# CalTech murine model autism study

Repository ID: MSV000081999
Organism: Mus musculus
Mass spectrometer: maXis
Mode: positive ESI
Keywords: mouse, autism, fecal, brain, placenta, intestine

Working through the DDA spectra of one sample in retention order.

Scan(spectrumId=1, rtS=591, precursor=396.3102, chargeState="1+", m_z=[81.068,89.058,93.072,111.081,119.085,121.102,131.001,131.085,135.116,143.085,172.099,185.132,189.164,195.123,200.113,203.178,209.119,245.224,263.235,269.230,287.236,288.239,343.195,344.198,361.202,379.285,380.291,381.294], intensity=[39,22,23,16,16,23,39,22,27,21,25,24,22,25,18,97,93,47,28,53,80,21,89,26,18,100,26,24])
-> The ion is C23H42NO4+.
Peak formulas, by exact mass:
379.285: C23H39O4+
287.236: C20H31O+
263.235: C18H31O+
245.224: C18H29+
203.178: C15H23+
185.132: C14H17+
143.085: C11H11+
135.116: C10H15+
131.085: C10H11+
119.085: C9H11+
111.081: C7H11O+
81.068: C6H9+

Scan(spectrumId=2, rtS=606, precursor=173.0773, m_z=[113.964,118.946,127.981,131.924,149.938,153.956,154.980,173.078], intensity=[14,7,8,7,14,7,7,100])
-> No annotation.

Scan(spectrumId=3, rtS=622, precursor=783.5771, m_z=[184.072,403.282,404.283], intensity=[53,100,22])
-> No annotation.

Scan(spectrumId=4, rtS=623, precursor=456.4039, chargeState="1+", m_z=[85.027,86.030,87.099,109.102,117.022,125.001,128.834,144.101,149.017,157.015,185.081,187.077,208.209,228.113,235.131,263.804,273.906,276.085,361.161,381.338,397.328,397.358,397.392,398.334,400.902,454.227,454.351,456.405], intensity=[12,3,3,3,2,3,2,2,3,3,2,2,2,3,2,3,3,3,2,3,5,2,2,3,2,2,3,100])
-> Fragments are those of a acylcarnitine. Mass fits CAR 20:0, C27H53NO4, as [M+H]+.
Peak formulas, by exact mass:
456.405: C27H54NO4+ (precursor)
397.328: C24H45O4+
185.081: C9H13O4+
144.101: C7H14NO2+
109.102: C8H13+
85.027: C4H5O2+

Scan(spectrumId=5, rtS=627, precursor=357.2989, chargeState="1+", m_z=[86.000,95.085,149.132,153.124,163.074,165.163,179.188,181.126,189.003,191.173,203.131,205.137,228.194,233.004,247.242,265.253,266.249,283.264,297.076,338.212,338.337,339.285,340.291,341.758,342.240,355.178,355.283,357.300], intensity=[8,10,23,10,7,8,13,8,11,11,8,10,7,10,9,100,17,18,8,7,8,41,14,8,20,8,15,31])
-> The ion is C21H41O4+.
Peak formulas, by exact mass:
357.300: C21H41O4+ (precursor)
339.285: C21H39O3+
265.253: C18H33O+
247.242: C18H31+
165.163: C12H21+
149.132: C11H17+
95.085: C7H11+

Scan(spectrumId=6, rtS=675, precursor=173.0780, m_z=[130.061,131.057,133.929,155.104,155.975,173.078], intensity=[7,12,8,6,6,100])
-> No annotation.

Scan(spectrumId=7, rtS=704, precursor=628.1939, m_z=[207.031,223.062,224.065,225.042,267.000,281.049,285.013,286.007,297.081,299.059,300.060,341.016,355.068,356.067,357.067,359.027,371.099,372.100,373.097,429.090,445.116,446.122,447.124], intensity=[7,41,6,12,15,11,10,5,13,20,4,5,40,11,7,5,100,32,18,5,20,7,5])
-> Unknown.

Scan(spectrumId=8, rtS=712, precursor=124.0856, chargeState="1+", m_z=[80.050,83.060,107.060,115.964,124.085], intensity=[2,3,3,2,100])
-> The ion is C6H10N3+.
Peak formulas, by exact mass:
124.085: C6H10N3+ (precursor)
107.060: C6H7N2+
83.060: C4H7N2+
80.050: C5H6N+

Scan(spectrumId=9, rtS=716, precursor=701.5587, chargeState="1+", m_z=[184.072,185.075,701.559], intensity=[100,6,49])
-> C39H78N2O6P+; most likely C39H77N2O6P as [M+H]+. No structure assigned. Likely class: Sphingolipids.
Peak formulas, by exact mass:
701.559: C39H78N2O6P+ (precursor)
184.072: C5H15NO4P+

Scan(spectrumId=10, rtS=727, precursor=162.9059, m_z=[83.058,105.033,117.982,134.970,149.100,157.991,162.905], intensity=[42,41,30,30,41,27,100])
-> Not annotated.

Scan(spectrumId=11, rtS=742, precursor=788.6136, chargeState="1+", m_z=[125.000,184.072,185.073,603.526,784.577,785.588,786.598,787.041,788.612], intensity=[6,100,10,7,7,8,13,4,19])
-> C44H87NO8P+; most likely C44H86NO8P as [M+H]+. No structure assigned. Likely class: Glycerophospholipids.
Peak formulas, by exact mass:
788.612: C44H87NO8P+ (precursor)
603.526: C39H71O4+
184.072: C5H15NO4P+
125.000: C2H6O4P+

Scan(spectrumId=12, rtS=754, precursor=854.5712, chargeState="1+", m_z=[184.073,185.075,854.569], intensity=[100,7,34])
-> [M+H]+ of PC 42:10, C50H80NO8P.
Peak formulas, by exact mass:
854.569: C50H81NO8P+ (precursor)
184.073: C5H15NO4P+
